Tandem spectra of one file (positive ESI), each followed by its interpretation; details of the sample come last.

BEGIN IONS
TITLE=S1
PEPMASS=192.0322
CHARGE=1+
58.9958 25 C2H3S+
70.0659 35
72.0815 61
73.0291 27
86.9904 67 C3H3OS+
88.0398 226 C3H6NO2+
100.0219 129 C4H6NS+
105.0007 112 C3H5O2S+
116.0708 119
128.0706 103
129.0003 29 C5H5O2S+
146.0269 999 C5H8NO2S+
147.0045 105
147.0304 50
174.0760 46
175.0060 35
175.9835 26
192.0322 196 C6H10NO4S+ (precursor)
END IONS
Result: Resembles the [M+H]+ spectrum of a known compound (CC(NC(CS)C(=O)O)C(=O)O, m/z 194.0482); the precursor differs by -H2. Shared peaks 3, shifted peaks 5. Likely C6H9NO4S, observed as [M+H]+. The formula is firmer than the structure. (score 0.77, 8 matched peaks). Eluted at 11.3 min. Collision energy 30.

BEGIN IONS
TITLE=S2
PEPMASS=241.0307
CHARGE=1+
73.0291 32
74.0065 45 C2H4NS+
74.0243 239 C2H4NO2+
88.0398 23 C3H6NO2+
120.0114 698 C3H6NO2S+
121.0147 24
122.0270 461 C3H8NO2S+
122.9392 29
151.9832 999 C3H6NO2S2+
152.9874 29
153.9790 35
153.9988 73 C3H8NO2S2+
171.1126 22
177.9989 40 C5H8NO2S2+
193.1333 52
195.0253 80 C5H11N2O2S2+
239.1385 32
241.0306 150 C6H13N2O4S2+ (precursor)
END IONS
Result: Putatively Cystine (C6H12N2O4S2, [M+H]+): C(=O)(O)C(N)CSSCC(N)C(=O)O. (Carboxylic acids and derivatives). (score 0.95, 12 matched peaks). Eluted at 11.3 min. Collision energy 30.

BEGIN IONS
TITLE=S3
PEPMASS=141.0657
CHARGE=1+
53.0395 150 C4H5+
60.0453 83 C2H6NO+
70.0658 165 C4H8N+
72.0815 127
81.0453 140 C4H5N2+
84.0450 78 C4H6NO+
84.0813 68
95.0495 202
95.0607 69 C5H7N2+
96.0812 95
97.0764 159 C5H9N2+
98.0968 160
105.0450 139 C6H5N2+
123.0553 999 C6H7N2O+
139.0757 116
139.0945 146
139.1228 787
141.0656 340 C6H9N2O2+ (precursor)
END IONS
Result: C6H9N2O2+; most likely C6H8N2O2 as [M+H]+. No structure assigned. Eluted at 11.3 min. Collision energy 30.
Ranked candidates for C6H8N2O2 [M+H]+: imidazole propionate, O=C(O)CCc1c[nH]cn1 (19%); not listed (81%)

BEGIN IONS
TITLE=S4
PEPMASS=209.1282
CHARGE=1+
70.0658 73 C4H8N+
72.0814 17 C4H10N+
74.0065 12
84.0449 14 C4H6NO+
84.0813 51 C5H10N+
106.0686 19
119.0718 38
120.0115 18
125.0709 204 C6H9N2O+
132.0111 14
139.1228 79 C8H15N2+
146.0269 20
153.0657 35 C7H9N2O2+
167.1539 12
181.0970 18 C9H13N2O2+
181.1332 61 C10H17N2O+
193.0163 17
209.1281 999 C11H17N2O2+ (precursor)
END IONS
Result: Ion formula C11H17N2O2+; adduct and structure open. Class: Carboxylic acids and derivatives. Eluted at 11.4 min. Collision energy 30.

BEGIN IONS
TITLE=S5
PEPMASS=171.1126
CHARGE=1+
72.0450 35 C3H6NO+
72.0814 75 C4H10N+
89.0714 54 C3H9N2O+
100.1124 92 C6H14N+
106.0686 42
109.0650 144 C7H9O+
111.0805 41 C7H11O+
123.0805 53
124.0062 70
125.0962 50
125.1073 139 C7H13N2+
126.0913 49 C7H12NO+
142.0859 43 C7H12NO2+
152.0704 68
154.0859 48 C8H12NO2+
155.1176 116
169.0970 45
171.1125 999 C8H15N2O2+ (precursor)
END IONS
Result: Ion formula C8H15N2O2+; adduct and structure open. Eluted at 11.5 min. Collision energy 30.

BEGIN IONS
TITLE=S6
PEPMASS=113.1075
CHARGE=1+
55.0551 51 C4H7+
56.0503 65 C3H6N+
58.0660 138 C3H8N+
68.0502 999 C4H6N+
69.0706 71 C5H9+
70.0658 954 C4H8N+
71.0692 56
72.0815 218 C4H10N+
79.0548 56
86.0605 78
95.0608 64
96.0811 671 C6H10N+
97.0651 62
97.0764 46 C5H9N2+
97.0845 42
111.0807 103
111.0919 436
113.1075 845 C6H13N2+ (precursor)
END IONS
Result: Ion formula C6H13N2+; adduct and structure open. Eluted at 11.5 min. Collision energy 30.

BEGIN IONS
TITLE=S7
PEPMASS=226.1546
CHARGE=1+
70.0658 23
84.0813 22
125.0709 89 C6H9N2O+
153.0656 27
181.1333 28
209.1281 999 C11H17N2O2+
210.1317 127
226.1545 627 C11H20N3O2+ (precursor)
END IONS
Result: Ion formula C11H20N3O2+; adduct and structure open. Class: Carboxylic acids and derivatives. Eluted at 11.5 min. Collision energy 30.

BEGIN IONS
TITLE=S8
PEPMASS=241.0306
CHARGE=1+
73.0291 53
74.0066 49 C2H4NS+
74.0243 237 C2H4NO2+
88.0398 22 C3H6NO2+
120.0114 734 C3H6NO2S+
122.0271 436 C3H8NO2S+
122.9392 60
151.9833 999 C3H6NO2S2+
152.9871 31
153.9791 35
153.9989 76 C3H8NO2S2+
155.0813 70
171.1125 25
177.9989 49 C5H8NO2S2+
193.1333 61
195.0254 79 C5H11N2O2S2+
239.1387 40
241.0307 147 C6H13N2O4S2+ (precursor)
END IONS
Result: Level 2: Cystine | C6H12N2O4S2 | [M+H]+ | NC(CSSCC(N)C(=O)O)C(=O)O. Compound class: Carboxylic acids and derivatives. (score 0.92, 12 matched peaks). Eluted at 11.5 min. Collision energy 30.

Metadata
Species: Mus musculus gut microbiota
Mass spectrometer: Thermo Q Exactive Orbitrap
Study design: Fecal microbiota from mice were cultured anaerobically with 13C-labelled inulin or 13C-cellulose to trace fiber-derived metabolites. The design pairs each mouse sample across the two fibers, and the culture medium was analysed by stable isotope-resolved metabolomics.
Material: culture medium of fecal microbiota
Treatment: 13C-inulin
Time: 24 h
Method: HILIC positive mode
Dose: 4 g/L
Data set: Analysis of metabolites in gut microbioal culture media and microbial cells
